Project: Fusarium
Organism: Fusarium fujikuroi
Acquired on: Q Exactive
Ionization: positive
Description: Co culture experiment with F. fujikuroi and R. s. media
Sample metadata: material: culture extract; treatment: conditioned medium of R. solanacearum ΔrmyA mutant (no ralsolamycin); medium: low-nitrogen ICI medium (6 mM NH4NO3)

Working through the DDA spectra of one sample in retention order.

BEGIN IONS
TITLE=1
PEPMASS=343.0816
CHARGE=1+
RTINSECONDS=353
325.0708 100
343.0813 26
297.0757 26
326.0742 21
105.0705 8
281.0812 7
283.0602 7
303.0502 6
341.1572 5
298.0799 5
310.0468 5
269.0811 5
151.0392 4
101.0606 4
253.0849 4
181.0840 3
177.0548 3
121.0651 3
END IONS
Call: Best formula C18H14O7 as [M+H]+; not identified further.
Fragment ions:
  m/z 343.0813 precursor
  m/z 325.0708 C18H13O6+ (H2O lost)
  m/z 303.0502 C15H11O7+ (C3H4 lost)
  m/z 297.0757 C17H13O5+ (CH2O2 lost)
  m/z 283.0602 C16H11O5+ (C2H4O2 lost)
  m/z 281.0812 C17H13O4+ (CH2O3 lost)
  m/z 269.0811 C16H13O4+ (C2H2O3 lost)
  m/z 151.0392 C8H7O3+
  m/z 105.0705 C8H9+

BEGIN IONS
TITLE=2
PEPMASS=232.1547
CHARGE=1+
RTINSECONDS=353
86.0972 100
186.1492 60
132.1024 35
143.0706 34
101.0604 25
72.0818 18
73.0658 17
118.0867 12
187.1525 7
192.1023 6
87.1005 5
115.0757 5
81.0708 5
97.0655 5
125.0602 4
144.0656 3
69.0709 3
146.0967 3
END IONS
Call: Composition C11H22NO4+; not identified further. Likely class: Carboxylic acids and derivatives. Estimated probability 1.00.
Fragment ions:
  m/z 186.1492 C10H20NO2+ (CH2O2 lost)
  m/z 143.0706 C7H11O3+ (C4H11NO lost)
  m/z 132.1024 C6H14NO2+
  m/z 125.0602 C7H9O2+
  m/z 118.0867 C5H12NO2+
  m/z 115.0757 C6H11O2+
  m/z 101.0604 C5H9O2+
  m/z 97.0655 C6H9O+
  m/z 86.0972 C5H12N+
  m/z 81.0708 C6H9+
  m/z 73.0658 C4H9O+
  m/z 72.0818 C4H10N+

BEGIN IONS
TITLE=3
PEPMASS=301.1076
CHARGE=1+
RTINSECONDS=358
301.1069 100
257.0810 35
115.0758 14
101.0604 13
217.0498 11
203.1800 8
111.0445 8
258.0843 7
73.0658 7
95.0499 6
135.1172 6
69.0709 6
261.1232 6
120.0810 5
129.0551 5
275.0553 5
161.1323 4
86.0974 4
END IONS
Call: Formula only (level 4): C17H16O5, [M+H]+.
Fragment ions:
  m/z 301.1069 precursor
  m/z 257.0810 C15H13O4+ (C2H4O lost)
  m/z 217.0498 C12H9O4+ (C5H8O lost)
  m/z 129.0551 C6H9O3+
  m/z 115.0758 C6H11O2+
  m/z 111.0445 C6H7O2+
  m/z 101.0604 C5H9O2+
  m/z 95.0499 C6H7O+
  m/z 73.0658 C4H9O+
  m/z 69.0709 C5H9+

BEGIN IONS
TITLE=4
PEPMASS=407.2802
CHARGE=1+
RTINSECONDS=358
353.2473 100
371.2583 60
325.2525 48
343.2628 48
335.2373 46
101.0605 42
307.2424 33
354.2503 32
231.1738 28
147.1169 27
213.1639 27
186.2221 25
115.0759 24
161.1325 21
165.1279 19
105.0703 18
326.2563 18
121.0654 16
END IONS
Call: Formula C24H38O5, ion [M+H]+. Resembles 3-alpha-7-beta-12-keto (CC(CCC(=O)O)C1CCC2C3C(O)CC4CC(O)CCC4(C)C3CC(=O)C12C) but not peak for peak; possibly an isomer. Class: Steroids and steroid derivatives.
Fragment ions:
  m/z 371.2583 C24H35O3+ (2 H2O lost)
  m/z 353.2473 C24H33O2+ (3 H2O lost)
  m/z 343.2628 C23H35O2+ (CH2O2 + H2O lost)
  m/z 335.2373 C24H31O+ (H8O4 lost)
  m/z 325.2525 C23H33O+ (CH6O4 lost)
  m/z 307.2424 C23H31+
  m/z 213.1639 C16H21+
  m/z 161.1325 C12H17+
  m/z 147.1169 C11H15+
  m/z 105.0703 C8H9+

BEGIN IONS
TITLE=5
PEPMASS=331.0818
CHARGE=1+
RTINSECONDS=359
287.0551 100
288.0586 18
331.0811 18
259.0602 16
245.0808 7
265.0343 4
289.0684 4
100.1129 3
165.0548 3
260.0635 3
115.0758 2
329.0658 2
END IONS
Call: Precursor ion composition C17H15O7+; no structure assigned.
Fragment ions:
  m/z 331.0811 precursor
  m/z 287.0551 C15H11O6+ (C2H4O lost)
  m/z 259.0602 C14H11O5+ (C3H4O2 lost)
  m/z 245.0808 C14H13O4+ (C3H2O3 lost)

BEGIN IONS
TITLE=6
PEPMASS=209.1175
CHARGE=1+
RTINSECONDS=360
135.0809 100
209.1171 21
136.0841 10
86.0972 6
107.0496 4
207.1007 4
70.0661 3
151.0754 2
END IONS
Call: Composition C12H17O3+; not identified further. Estimated probability 0.99.
Fragment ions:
  m/z 209.1171 precursor
  m/z 135.0809 C9H11O+ (C3H6O2 lost)
  m/z 107.0496 C7H7O+

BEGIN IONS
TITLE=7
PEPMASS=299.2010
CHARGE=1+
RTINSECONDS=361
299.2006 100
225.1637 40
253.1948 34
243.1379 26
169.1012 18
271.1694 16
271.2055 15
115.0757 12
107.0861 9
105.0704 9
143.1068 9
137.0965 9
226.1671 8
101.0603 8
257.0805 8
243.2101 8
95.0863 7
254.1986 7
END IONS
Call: Formula only (level 4): ion C20H27O2+; adduct uncertain.
Fragment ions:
  m/z 299.2006 precursor
  m/z 271.2055 C19H27O+ (CO lost)
  m/z 271.1694 C18H23O2+ (C2H4 lost)
  m/z 253.1948 C19H25+ (CH2O2 lost)
  m/z 243.1379 C16H19O2+ (C4H8 lost)
  m/z 225.1637 C17H21+ (C3H6O2 lost)
  m/z 169.1012 C13H13+
  m/z 143.1068 C8H15O2+
  m/z 137.0965 C9H13O+
  m/z 115.0757 C6H11O2+
  m/z 107.0861 C8H11+
  m/z 105.0704 C8H9+
  m/z 101.0603 C5H9O2+
  m/z 95.0863 C7H11+

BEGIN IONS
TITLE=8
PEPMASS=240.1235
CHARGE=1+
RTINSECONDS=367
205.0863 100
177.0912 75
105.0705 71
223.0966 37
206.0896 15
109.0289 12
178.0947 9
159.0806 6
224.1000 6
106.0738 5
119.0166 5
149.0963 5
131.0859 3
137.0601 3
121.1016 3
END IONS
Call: C12H18NO4+; most likely C12H14O4 as [M+NH4]+. No structure assigned. Estimated probability 0.99.
Fragment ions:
  m/z 223.0966 C12H15O4+ (NH3 lost)
  m/z 205.0863 C12H13O3+ (H2O + NH3 lost)
  m/z 177.0912 C11H13O2+ (CH5NO2 lost)
  m/z 159.0806 C11H11O+ (CH7NO3 lost)
  m/z 149.0963 C10H13O+ (C2H5NO3 lost)
  m/z 109.0289 C6H5O2+
  m/z 105.0705 C8H9+

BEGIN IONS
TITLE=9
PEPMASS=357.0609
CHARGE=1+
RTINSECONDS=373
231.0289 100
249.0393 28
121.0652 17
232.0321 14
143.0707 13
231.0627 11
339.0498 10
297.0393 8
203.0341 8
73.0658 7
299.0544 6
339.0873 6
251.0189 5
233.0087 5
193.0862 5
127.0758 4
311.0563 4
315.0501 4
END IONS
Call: Composition C18H13O8+; not identified further. Estimated probability 0.95.
Fragment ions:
  m/z 339.0498 C18H11O7+ (H2O lost)
  m/z 315.0501 C16H11O7+ (C2H2O lost)
  m/z 311.0563 C17H11O6+ (CH2O2 lost)
  m/z 297.0393 C16H9O6+ (C2H4O2 lost)
  m/z 251.0189 C11H7O7+
  m/z 249.0393 C12H9O6+
  m/z 231.0289 C12H7O5+
  m/z 203.0341 C11H7O4+

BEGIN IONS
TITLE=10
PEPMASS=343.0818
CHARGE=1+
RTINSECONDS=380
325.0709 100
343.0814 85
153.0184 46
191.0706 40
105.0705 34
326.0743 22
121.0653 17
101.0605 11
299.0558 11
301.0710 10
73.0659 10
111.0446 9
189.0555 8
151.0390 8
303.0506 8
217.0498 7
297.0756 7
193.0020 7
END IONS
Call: Level 4: C18H15O7+.
Fragment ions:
  m/z 343.0814 precursor
  m/z 325.0709 C18H13O6+ (H2O lost)
  m/z 303.0506 C15H11O7+ (C3H4 lost)
  m/z 301.0710 C16H13O6+ (C2H2O lost)
  m/z 299.0558 C16H11O6+ (C2H4O lost)
  m/z 297.0756 C17H13O5+ (CH2O2 lost)
  m/z 217.0498 C12H9O4+
  m/z 191.0706 C11H11O3+
  m/z 189.0555 C11H9O3+
  m/z 153.0184 C7H5O4+
  m/z 151.0390 C8H7O3+
  m/z 121.0653 C8H9O+
  m/z 111.0446 C6H7O2+
  m/z 105.0705 C8H9+

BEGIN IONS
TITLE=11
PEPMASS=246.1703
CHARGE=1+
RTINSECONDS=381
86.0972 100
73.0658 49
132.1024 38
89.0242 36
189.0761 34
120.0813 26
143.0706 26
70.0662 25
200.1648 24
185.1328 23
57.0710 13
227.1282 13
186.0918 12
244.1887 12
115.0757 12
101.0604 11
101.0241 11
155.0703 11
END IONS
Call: Composition C12H24NO4+; not identified further. Likely class: Carboxylic acids and derivatives. Estimated probability 0.99.
Fragment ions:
  m/z 200.1648 C11H22NO2+ (CH2O2 lost)
  m/z 143.0706 C7H11O3+
  m/z 132.1024 C6H14NO2+
  m/z 120.0813 C8H10N+
  m/z 115.0757 C6H11O2+
  m/z 101.0604 C5H9O2+
  m/z 101.0241 C4H5O3+
  m/z 89.0242 C3H5O3+
  m/z 86.0972 C5H12N+
  m/z 73.0658 C4H9O+
  m/z 70.0662 C4H8N+
  m/z 57.0710 C4H9+

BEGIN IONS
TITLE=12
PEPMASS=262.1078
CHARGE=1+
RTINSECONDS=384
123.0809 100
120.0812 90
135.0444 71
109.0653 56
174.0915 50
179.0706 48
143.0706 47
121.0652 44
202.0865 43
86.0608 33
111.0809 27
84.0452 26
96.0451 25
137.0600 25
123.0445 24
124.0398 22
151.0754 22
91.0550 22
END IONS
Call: Tentative composition C14H16NO4+. Estimated probability 0.77.
Fragment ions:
  m/z 202.0865 C12H12NO2+ (C2H4O2 lost)
  m/z 179.0706 C10H11O3+ (C4H5NO lost)
  m/z 174.0915 C11H12NO+ (C3H4O3 lost)
  m/z 151.0754 C9H11O2+
  m/z 143.0706 C7H11O3+
  m/z 137.0600 C8H9O2+
  m/z 135.0444 C8H7O2+
  m/z 124.0398 C6H6NO2+
  m/z 123.0809 C8H11O+
  m/z 123.0445 C7H7O2+
  m/z 121.0652 C8H9O+
  m/z 120.0812 C8H10N+
  m/z 111.0809 C7H11O+
  m/z 109.0653 C7H9O+
  m/z 96.0451 C5H6NO+
  m/z 91.0550 C7H7+
  m/z 86.0608 C4H8NO+
  m/z 84.0452 C4H6NO+
